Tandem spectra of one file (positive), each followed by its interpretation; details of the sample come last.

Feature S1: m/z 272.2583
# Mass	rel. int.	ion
86.0600	6	C4H8NO+
100.0757	14	C5H10NO+
104.0706	5	C4H10NO2+
195.1375	7
254.2479	100	C16H32NO+ (loss of H2O)
255.1600	3
272.2596	56	C16H34NO2+ (precursor)
Annotation: C16H34NO2+; most likely C16H33NO2 as [M+H]+. No structure assigned. (p = 0.79). RT 9.1 min.
Chance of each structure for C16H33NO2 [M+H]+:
- CCCCCCCCCCCCN1CCOC(O)C1 (in silico) 0.11
- none of these 0.89

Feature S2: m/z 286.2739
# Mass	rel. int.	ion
85.1015	5	C6H13+
86.0601	36	C4H8NO+
100.0757	22	C5H10NO+
104.0710	5	C4H10NO2+
106.0864	2
118.0867	3
151.1118	3
153.0911	10
209.1537	2
219.1396	3
251.1648	2
268.2635	100	C17H34NO+ (loss of H2O)
269.1752	2
286.2758	60	C17H36NO2+ (precursor)
Annotation: C17H36NO2+; most likely C17H35NO2 as [M+H]+. No structure assigned. (p = 0.88). RT 9.1 min.

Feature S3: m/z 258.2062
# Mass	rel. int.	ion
81.0700	8	C6H9+
83.0856	7	C6H11+
93.0699	4
95.0855	8	C7H11+
97.0647	3
97.1011	6	C7H13+
107.0856	8	C8H11+
111.0805	3
121.1011	6	C9H13+
125.0963	2
131.0859	2
135.1167	2
163.1481	22	C12H19+ (loss of C2H9NO3)
173.1326	8	C13H17+ (loss of CH11NO3)
180.1746	24	C12H22N+ (loss of C2H6O3)
181.1586	11	C12H21O+ (loss of C2H7NO2)
198.1851	4	C12H24NO+ (loss of C2H4O2)
208.1696	3
226.1802	100	C13H24NO2+ (loss of CH4O)
258.2036	2	C14H28NO3+ (precursor)
Annotation: The ion is C14H28NO3+. Class: Fatty Acyls. (p = 1.00). RT 9.2 min.

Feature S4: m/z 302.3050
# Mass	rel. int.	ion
84.0809	4
85.1012	2	C6H13+
95.0854	1	C7H11+
99.0441	1
102.0914	17
113.0597	4
114.0631	2
116.1071	7
120.1019	14
121.0640	1
126.9068	1
149.0966	1
154.8674	1
242.1251	1
284.2956	5	C18H38NO+ (loss of H2O)
302.3054	100	C18H40NO2+ (precursor)
Annotation: The ion is C18H40NO2+. (p = 1.00). RT 9.3 min.

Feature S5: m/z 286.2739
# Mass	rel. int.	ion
86.0601	26	C4H8NO+
100.0757	10	C5H10NO+
104.0703	3
142.1224	3
209.1538	2
268.2635	100	C17H34NO+ (loss of H2O)
286.2754	41	C17H36NO2+ (precursor)
Annotation: C17H36NO2+; most likely C17H35NO2 as [M+H]+. No structure assigned. (p = 0.88). RT 9.4 min.

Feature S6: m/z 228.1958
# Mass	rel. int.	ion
81.0700	42	C6H9+
83.0856	36	C6H11+
88.0758	14	C4H10NO+
93.0700	13	C7H9+
95.0855	100	C7H11+
97.0647	7	C6H9O+
97.1012	27	C7H13+
105.0696	7	C8H9+
107.0854	7	C8H11+
109.1012	60	C8H13+
111.0805	11	C7H11O+
119.0855	19	C9H11+
123.1166	10	C9H15+
133.1012	23	C10H13+ (loss of C3H13NO2)
137.0960	8
147.1166	11	C11H15+ (loss of C2H11NO2)
149.1324	8	C11H17+ (loss of C2H9NO2)
151.1478	12	C11H19+ (loss of C2H7NO2)
175.1481	71	C13H19+ (loss of 2 H2O + NH3)
193.1587	28	C13H21O+ (loss of H2O + NH3)
211.1692	8	C13H23O2+ (loss of NH3)
228.1960	17	C13H26NO2+ (precursor)
Annotation: The ion is C13H26NO2+. Class: Fatty Acyls. (p = 1.00). RT 9.5 min.

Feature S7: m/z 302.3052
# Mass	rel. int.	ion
84.0809	4
85.1012	2	C6H13+
88.0756	2
91.9726	1
93.0698	1	C7H9+
95.0852	1	C7H11+
97.0650	1	C6H9O+
102.0550	2
102.0914	19
111.1168	2	C8H15+
116.0706	6
116.1068	2
120.1020	13
136.9361	1
198.1353	1
207.1382	1
225.1483	4
235.1321	1
267.1610	1
267.1918	1
284.2948	7	C18H38NO+ (loss of H2O)
302.3049	100	C18H40NO2+ (precursor)
Annotation: The ion is C18H40NO2+. (p = 1.00). RT 9.5 min.

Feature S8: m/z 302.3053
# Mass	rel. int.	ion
84.0809	3
85.1016	1
85.8955	1
85.9614	1
88.0758	3
95.0854	1
102.0915	10
106.0863	1
116.1068	7
120.1017	2
165.1273	1
183.1377	1
200.1137	1
228.1473	1
240.2686	3	C16H34N+ (loss of C2H6O2)
241.2166	1
244.2628	1	C15H34NO+ (loss of C3H6O)
253.1804	3
284.2949	23	C18H38NO+ (loss of H2O)
302.3054	100	C18H40NO2+ (precursor)
Annotation: The ion is C18H40NO2+. Class: Fatty Acyls. (p = 1.00). RT 9.6 min.

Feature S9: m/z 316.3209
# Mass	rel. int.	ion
85.1013	5	C6H13+
88.0757	13
95.0855	1
98.0964	4
100.0758	1
102.0913	1
106.0863	24
116.0706	1
116.1070	2
134.0809	6
134.1175	1
171.1166	1
189.1279	1
217.1221	1
244.2640	1
249.1494	1
256.2638	3	C16H34NO+ (loss of C3H8O)
270.1906	1
270.2798	2	C17H36NO+ (loss of C2H6O)
298.2750	1
298.3108	2	C19H40NO+ (loss of H2O)
316.3214	100	C19H42NO2+ (precursor)
Annotation: The ion is C19H42NO2+. (p = 1.00). RT 9.6 min.

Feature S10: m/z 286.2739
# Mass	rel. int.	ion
81.0701	3
83.0856	2
86.0601	6	C4H8NO+
95.0856	5	C7H11+
97.1012	2
100.0756	11	C5H10NO+
109.1012	4	C8H13+
121.1010	2
133.1015	2
175.1482	5
193.1590	4
228.1958	7	C13H26NO2+ (loss of C4H10)
268.2635	100	C17H34NO+ (loss of H2O)
269.1522	2
286.2745	27	C17H36NO2+ (precursor)
Annotation: The ion is C17H36NO2+. (p = 1.00). RT 9.6 min.

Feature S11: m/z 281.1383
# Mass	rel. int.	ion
81.0337	4	C5H5O+
83.0493	11	C5H7O+
85.0285	11	C4H5O2+
85.0649	5	C5H9O+
91.0389	6	C3H7O3+
91.0543	3
95.0856	3
99.0440	3
105.0699	5	C8H9+
107.0855	55	C8H11+
111.0442	9	C6H7O2+
119.0856	11	C9H11+
129.0546	7	C6H9O3+
135.0804	100	C9H11O+
147.0652	7	C6H11O4+
161.0959	3
161.1325	3
203.1431	5	C14H19O+ (loss of CH2O4)
221.1171	3
221.1538	5
231.1368	4
249.1485	15
Annotation: The ion is C15H21O5+. (p = 0.99). RT 9.7 min.
Chance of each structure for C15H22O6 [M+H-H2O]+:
- Cc1ccc(C2OC(CO)C(O)C(C(O)CO)O2)cc1C 0.09
- Cc1ccc(C2OCC(O)C(C(O)C(O)CO)O2)c(C)c1 0.05
- none of these 0.86

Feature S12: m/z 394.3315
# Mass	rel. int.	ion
81.0700	2	C6H9+
85.1012	1
88.0759	3	C4H10NO+
96.0807	1
98.0965	18	C6H12N+
100.1119	2	C6H14N+
112.1120	2	C7H14N+
114.0914	2	C6H12NO+
116.1071	8	C6H14NO+
138.1276	2	C9H16N+
156.1384	17	C9H18NO+
174.1489	33	C9H20NO2+
261.2212	1	C18H29O+
299.1633	1
331.1899	1
345.1694	1
353.1737	1
359.1839	1
359.2232	1
376.3213	18	C24H42NO2+ (loss of H2O)
377.1951	1
394.3318	100	C24H44NO3+ (precursor)
Annotation: C24H44NO3+; most likely C24H43NO3 as [M+H]+. No structure assigned. (p = 0.90). RT 9.7 min.

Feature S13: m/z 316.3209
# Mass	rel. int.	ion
85.1012	4	C6H13+
88.0757	13
102.0912	1
106.0861	28
298.3102	1
316.3208	100	C19H42NO2+ (precursor)
Annotation: The ion is C19H42NO2+. (p = 1.00). RT 9.8 min.

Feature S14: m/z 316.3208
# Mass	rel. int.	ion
85.1013	2	C6H13+
88.0757	12
106.0862	24
298.3105	1	C19H40NO+ (loss of H2O)
316.3209	100	C19H42NO2+ (precursor)
Annotation: The ion is C19H42NO2+. (p = 1.00). RT 9.9 min.

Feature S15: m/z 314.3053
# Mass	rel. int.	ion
85.1013	4
86.0601	28	C4H8NO+
100.0757	33	C5H10NO+
104.0707	4	C4H10NO2+
118.0866	2
159.0810	2
237.1504	2
296.2949	100	C19H38NO+ (loss of H2O)
314.3072	42	C19H40NO2+ (precursor)
Annotation: C19H40NO2+; most likely C19H39NO2 as [M+H]+. No structure assigned. (p = 0.87). RT 9.9 min.

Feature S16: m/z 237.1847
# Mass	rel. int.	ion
81.0701	4	C6H9+
83.0856	31	C6H11+
89.0598	15
90.0630	7
93.0699	5	C7H9+
95.0855	11	C7H11+
107.0855	7	C8H11+
109.1012	7	C8H13+
121.1012	19	C9H13+
125.0597	23	C7H9O2+
135.1168	19	C10H15+
137.0959	6	C9H13O+
139.1117	9	C9H15O+ (loss of C6H10O)
146.1259	4
153.1272	6	C10H17O+ (loss of C5H8O)
161.1326	6	C12H17+ (loss of C3H8O2)
163.1117	5	C11H15O+ (loss of C4H10O)
181.1223	100	C11H17O2+ (loss of C4H8)
201.1636	4	C15H21+ (loss of 2 H2O)
219.1746	5	C15H23O+ (loss of H2O)
220.1990	6
237.1848	20	C15H25O2+ (precursor)
Annotation: C15H25O2+; most likely C15H24O2 as [M+H]+. No structure assigned. (p = 0.96). RT 9.9 min.

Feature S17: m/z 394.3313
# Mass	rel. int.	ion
88.0757	10	C4H10NO+
106.0862	18	C4H12NO2+
107.0491	23	C7H7O+
270.2791	9	C17H36NO+
288.2897	100	C17H38NO2+
394.3318	49	C24H44NO3+ (precursor)
Annotation: Ion formula probably C24H44NO3+. (p = 0.80). RT 9.9 min.

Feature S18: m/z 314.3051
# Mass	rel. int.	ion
85.1013	2
86.0601	26	C4H8NO+
100.0757	11	C5H10NO+
104.0704	3
273.1826	3
291.0613	2
296.2948	100	C19H38NO+ (loss of H2O)
314.3074	37	C19H40NO2+ (precursor)
Annotation: C19H40NO2+; most likely C19H39NO2 as [M+H]+. No structure assigned. (p = 0.88). RT 10.0 min.

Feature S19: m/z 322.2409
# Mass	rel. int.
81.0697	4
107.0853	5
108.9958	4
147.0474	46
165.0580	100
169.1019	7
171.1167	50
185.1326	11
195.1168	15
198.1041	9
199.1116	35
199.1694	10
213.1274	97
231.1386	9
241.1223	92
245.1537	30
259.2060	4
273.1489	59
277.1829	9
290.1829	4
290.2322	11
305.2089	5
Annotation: Not annotated. RT 10.2 min.

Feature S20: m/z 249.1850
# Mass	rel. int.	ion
93.0698	6	C7H9+
95.0856	6	C7H11+
105.0699	9	C8H9+
107.0856	8	C8H11+
109.1011	9	C8H13+
117.0698	7	C9H9+
118.0779	19	C9H10+•
119.0856	11	C9H11+
121.1014	7	C9H13+
133.0645	6	C9H9O+
133.1012	24	C10H13+
145.1018	6	C11H13+
147.1167	10	C11H15+
150.0676	72	C9H10O2+•
160.1246	42	C12H16+•
161.0961	100	C11H13O+ (loss of C5H12O)
175.1116	11	C12H15O+ (loss of C4H10O)
176.1195	12	C12H16O+•
189.1273	11	C13H17O+ (loss of C3H8O)
189.1640	9	C14H21+ (loss of C2H4O2)
203.1790	6	C15H23+ (loss of CH2O2)
249.1842	55	C16H25O2+ (precursor)
Annotation: The ion is C16H25O2+. (p = 0.96). RT 10.3 min.

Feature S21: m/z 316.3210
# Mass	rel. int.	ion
81.0700	1	C6H9+
85.1012	3	C6H13+
88.0758	10	C4H10NO+
93.0699	1	C7H9+
95.0856	1	C7H11+
102.0913	1	C5H12NO+
106.0863	16	C4H12NO2+
107.0856	1	C8H11+
109.1014	1	C8H13+
113.0962	3	C7H13O+
116.0706	4
133.1013	1
134.0808	1
151.1118	1
203.1796	1
221.1904	5
249.1847	5
267.1954	4
275.1987	1
281.2112	2
298.3101	4	C19H40NO+ (loss of H2O)
316.3213	100	C19H42NO2+ (precursor)
Annotation: The ion is C19H42NO2+. (p = 0.96). RT 10.3 min.
Chance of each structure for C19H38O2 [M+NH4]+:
- FA 19:0, CCCCCCCCCCCCCCCCCCC(=O)O 0.30
- Methyl stearate, CCCCCCCCCCCCCCCCCC(=O)OC 0.21
- none of these 0.49

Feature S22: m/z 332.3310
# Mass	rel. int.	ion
91.0543	41	C7H7+
95.0856	1
195.9710	2
240.2687	25	C16H34N+ (loss of C7H8)
279.2320	1
300.2031	1
332.3313	100	C23H42N+ (precursor)
Annotation: The ion is C23H42N+. (p = 1.00). RT 10.6 min.

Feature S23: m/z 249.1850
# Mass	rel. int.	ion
81.0702	25	C6H9+
91.0544	11	C7H7+
93.0698	33	C7H9+
95.0856	22	C7H11+
105.0699	23	C8H9+
107.0859	26	C8H11+
109.1010	23	C8H13+
119.0858	32	C9H11+
121.1012	21	C9H13+
123.1171	8	C9H15+
133.1016	29	C10H13+
135.1164	10	C10H15+
147.0809	15	C10H11O+
147.1171	28	C11H15+
149.0955	9	C10H13O+
161.0965	22	C11H13O+ (loss of C5H12O)
175.1121	11	C12H15O+ (loss of C4H10O)
189.1638	32	C14H21+ (loss of C2H4O2)
193.1224	16	C12H17O2+ (loss of C4H8)
213.1645	10	C16H21+ (loss of 2 H2O)
231.1750	21	C16H23O+ (loss of H2O)
249.1851	100	C16H25O2+ (precursor)
Annotation: The ion is C16H25O2+. (p = 1.00). RT 10.8 min.

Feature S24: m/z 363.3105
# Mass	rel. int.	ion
81.0702	4	C6H9+
83.0859	4
85.1014	19	C6H13+
89.0598	100
93.0702	3
95.0494	4
95.0855	7	C7H11+
97.1011	4	C7H13+
107.0704	8	C4H11O3+
109.1009	4	C8H13+
118.9284	2
121.1010	3
123.1344	2
133.0860	37
139.1121	2
145.1014	3
149.0234	5
151.0969	5	C6H15O4+
177.1125	6
195.1225	19	C8H19O5+
251.0463	19
321.3189	3
Annotation: The ion is C20H43O5+. Class: Organooxygen compounds. (p = 1.00). RT 11.0 min.

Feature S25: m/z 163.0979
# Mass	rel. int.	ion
81.0449	30	C4H5N2+ (loss of C4H6N2)
82.0527	24
95.0604	11	C5H7N2+ (loss of C3H4N2)
97.0761	10	C5H9N2+ (loss of C3H2N2)
98.0714	2
120.0557	2
121.0760	4
122.0714	100	C6H8N3+ (loss of C2H3N)
123.0791	24	C6H9N3+•
136.0870	36	C7H10N3+ (loss of HCN)
140.0819	21
163.0980	78	C8H11N4+ (precursor)
Annotation: The ion is C8H11N4+. (p = 1.00). RT 11.0 min.

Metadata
Source given for the study: environmental samples
Instrument: Q Exactive
Study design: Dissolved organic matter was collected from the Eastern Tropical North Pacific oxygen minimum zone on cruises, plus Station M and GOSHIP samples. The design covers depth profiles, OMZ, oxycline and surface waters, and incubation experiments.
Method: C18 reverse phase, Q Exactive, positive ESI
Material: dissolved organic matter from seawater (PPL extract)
Extract: solid phase extraction (PPL), methanol
Project: Lab ETNP 2017 and 2018
Keywords: DOM, marine metabolomes
